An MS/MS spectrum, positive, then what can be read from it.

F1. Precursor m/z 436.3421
70.033:38 71.086:195[C5H11+] 92.019:197 92.025:90 116.968:102 135.837:45 149.023:999[C8H5O3+] 167.034:165[C8H7O4+] 195.036:54 242.121:92 255.070:45 279.158:89 376.258:199
ID: C26H46NO4+; most likely C26H42O4 as [M+NH4]+. No structure assigned. Likely class: Benzene and substituted derivatives. Observed at 1285 s.

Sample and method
Instrument: Q-Exactive MS
Study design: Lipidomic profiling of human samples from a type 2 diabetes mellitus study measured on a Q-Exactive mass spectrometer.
Run type: pooled QC
Data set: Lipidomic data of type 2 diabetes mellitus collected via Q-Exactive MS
